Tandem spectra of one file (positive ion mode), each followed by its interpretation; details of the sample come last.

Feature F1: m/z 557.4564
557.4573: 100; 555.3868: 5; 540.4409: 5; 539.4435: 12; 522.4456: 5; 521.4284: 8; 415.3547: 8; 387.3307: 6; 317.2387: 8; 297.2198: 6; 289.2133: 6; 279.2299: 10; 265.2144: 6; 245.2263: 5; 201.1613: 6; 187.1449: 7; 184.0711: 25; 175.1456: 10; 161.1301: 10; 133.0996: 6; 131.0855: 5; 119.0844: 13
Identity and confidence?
The ion is best explained as C36H61O4+. Elutes at 425 s.
Annotated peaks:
  557.4573 C36H61O4+ precursor
  539.4435 C36H59O3+ loss of H2O
  521.4284 C36H57O2+ loss of 2 H2O
  415.3547 C28H47O2+
  297.2198 C21H29O+
  289.2133 C19H29O2+
  279.2299 C18H31O2+
  265.2144 C17H29O2+
  245.2263 C18H29+
  201.1613 C15H21+
  187.1449 C14H19+
  175.1456 C13H19+
  161.1301 C12H17+
  133.0996 C10H13+
  131.0855 C10H11+
  119.0844 C9H11+

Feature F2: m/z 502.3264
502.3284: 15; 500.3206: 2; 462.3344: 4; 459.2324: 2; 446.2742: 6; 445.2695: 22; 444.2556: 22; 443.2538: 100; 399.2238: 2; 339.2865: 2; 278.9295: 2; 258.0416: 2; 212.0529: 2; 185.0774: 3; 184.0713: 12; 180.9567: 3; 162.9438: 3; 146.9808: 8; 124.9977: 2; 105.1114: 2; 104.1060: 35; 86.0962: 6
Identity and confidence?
[M+Na]+ of C24H50NO6P. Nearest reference: LPC O-16:1; the fit is partial. Elutes at 433 s.
Annotated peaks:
  502.3284 C24H50NNaO6P+ precursor
  443.2538 C21H41NaO6P+ loss of C3H9N
  399.2238 C19H37NaO5P+
  146.9808 C2H5NaO4P+
  104.1060 C5H14NO+
  86.0962 C5H12N+

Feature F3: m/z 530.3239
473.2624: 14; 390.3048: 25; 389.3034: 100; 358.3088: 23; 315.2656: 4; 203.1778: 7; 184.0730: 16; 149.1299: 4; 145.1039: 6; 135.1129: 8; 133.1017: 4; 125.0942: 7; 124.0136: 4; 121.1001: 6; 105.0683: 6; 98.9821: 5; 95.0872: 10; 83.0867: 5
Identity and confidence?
Ion formula C27H49NO7P+; adduct and structure open. Elutes at 435 s.
Annotated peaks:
  473.2624 C24H42O7P+ loss of C3H7N
  389.3034 C25H41O3+
  358.3088 C24H40NO+
  315.2656 C22H35O+
  203.1778 C15H23+
  149.1299 C11H17+
  133.1017 C10H13+
  125.0942 C8H13O+
  124.0136 C2H7NO3P+
  121.1001 C9H13+
  105.0683 C8H9+
  98.9821 H4O4P+
  83.0867 C6H11+

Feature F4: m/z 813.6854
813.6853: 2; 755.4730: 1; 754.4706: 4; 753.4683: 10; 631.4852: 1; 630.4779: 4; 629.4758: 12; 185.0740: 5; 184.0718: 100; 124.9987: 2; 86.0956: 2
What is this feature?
Level 3: SM 42:2;O2 | C47H93N2O6P | [M+H]+. Sum composition; the individual chains are not resolved. Elutes at 549 s.

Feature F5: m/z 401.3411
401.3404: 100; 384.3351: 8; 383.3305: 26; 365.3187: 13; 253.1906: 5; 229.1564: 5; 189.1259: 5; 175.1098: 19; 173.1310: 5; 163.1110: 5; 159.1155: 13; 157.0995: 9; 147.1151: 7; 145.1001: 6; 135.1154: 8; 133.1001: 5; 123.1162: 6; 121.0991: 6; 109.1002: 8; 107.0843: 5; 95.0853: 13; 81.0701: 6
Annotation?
Ion C27H45O2+, likely [M+H]+ of C27H44O2; structure open. Elutes at 567 s.
Annotated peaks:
  401.3404 C27H45O2+ precursor
  383.3305 C27H43O+ loss of H2O
  365.3187 C27H41+ loss of 2 H2O
  229.1564 C16H21O+
  189.1259 C13H17O+
  175.1098 C12H15O+
  173.1310 C13H17+
  163.1110 C11H15O+
  159.1155 C12H15+
  157.0995 C12H13+
  147.1151 C11H15+
  145.1001 C11H13+
  135.1154 C10H15+
  133.1001 C10H13+
  123.1162 C9H15+
  121.0991 C9H13+
  109.1002 C8H13+
  107.0843 C8H11+
  95.0853 C7H11+
  81.0701 C6H9+
Structure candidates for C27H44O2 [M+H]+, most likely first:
  7-Oxocholesterol, CC(C)CCCC(C)C1CCC2C3C(=O)C=C4CC(O)CCC4(C)C3CCC12C, p=0.30
  CC(C)CCCC(C)C1CCC2C3C(C=O)=C4CC(O)CCC4(C)C3CCC12C, p=0.05
  alfacalcidol, C=C1C(=CC=C2CCCC3(C)C2CCC3C(C)CCCC(C)C)CC(O)CC1O, p=0.05
  other, p=0.60

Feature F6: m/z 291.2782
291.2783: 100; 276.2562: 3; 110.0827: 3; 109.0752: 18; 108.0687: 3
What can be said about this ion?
Ion formula C19H35N2+; adduct and structure open. Elutes at 588 s.
Annotated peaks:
  291.2783 C19H35N2+ precursor
  109.0752 C6H9N2+

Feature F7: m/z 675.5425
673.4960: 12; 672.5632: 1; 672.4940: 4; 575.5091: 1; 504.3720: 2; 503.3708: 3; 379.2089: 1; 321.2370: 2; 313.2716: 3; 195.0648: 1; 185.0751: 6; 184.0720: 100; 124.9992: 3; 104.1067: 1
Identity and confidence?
Level 3: SM 32:1;O2 | C37H75N2O6P | [M+H]+. Elutes at 593 s.

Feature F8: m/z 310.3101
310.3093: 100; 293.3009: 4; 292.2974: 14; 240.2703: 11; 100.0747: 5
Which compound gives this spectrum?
Ion formula C20H40NO+; adduct and structure open. Elutes at 597 s.
Annotated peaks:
  310.3093 C20H40NO+ precursor
  292.2974 C20H38N+ loss of H2O
  100.0747 C5H10NO+
Structure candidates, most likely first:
  1-[(2S)-pyrrolidin-2-yl]hexadecane-1,3-diol, CCCCCCCCCCCCCC(O)CC(O)C1CCCN1 as [M+H-H2O]+, p=0.06
  CC(=CC=NO)CCCC(C)CCCC(C)CCCC(C)C as [M+H]+, p=0.04
  other, p=0.90

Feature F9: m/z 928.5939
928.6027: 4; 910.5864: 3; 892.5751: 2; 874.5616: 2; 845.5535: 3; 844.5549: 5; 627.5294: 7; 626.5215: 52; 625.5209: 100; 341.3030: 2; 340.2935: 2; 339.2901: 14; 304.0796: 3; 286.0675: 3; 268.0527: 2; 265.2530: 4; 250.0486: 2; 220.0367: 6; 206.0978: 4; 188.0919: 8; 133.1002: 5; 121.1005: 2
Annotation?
Ion C49H87NO13P+, likely [M+H]+ of C49H86NO13P; structure open. Elutes at 640 s.
Annotated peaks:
  627.5294 C41H71O4+
  626.5215 C37H73NO4P+
  265.2530 C18H33O+
  188.0919 C8H14NO4+
  133.1002 C10H13+

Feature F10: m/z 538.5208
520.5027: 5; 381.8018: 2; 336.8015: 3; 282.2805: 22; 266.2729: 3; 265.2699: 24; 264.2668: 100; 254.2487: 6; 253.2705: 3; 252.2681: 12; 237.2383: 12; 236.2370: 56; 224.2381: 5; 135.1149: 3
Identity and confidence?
Lipid: Cer 34:1;O2 (C34H67NO3, [M+H]+). Elutes at 683 s.
Annotated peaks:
  520.5027 C34H66NO2+ loss of H2O
  264.2668 C18H34N+
  254.2487 C16H32NO+
  252.2681 C17H34N+
  236.2370 C16H30N+
  224.2381 C15H30N+

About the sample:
Source given for the study: food metagenome
Mass spectrometer: maXis
Sample: method: C18 reverse phase UHPLC, ESI positive, Bruker maXis impact HD; setting: solid material, frozen; material: Beef_steaks_and_meat_cooked; extract: ethanol-water (19:1)
Title: GFOP - Food - Beverage - Data set 1
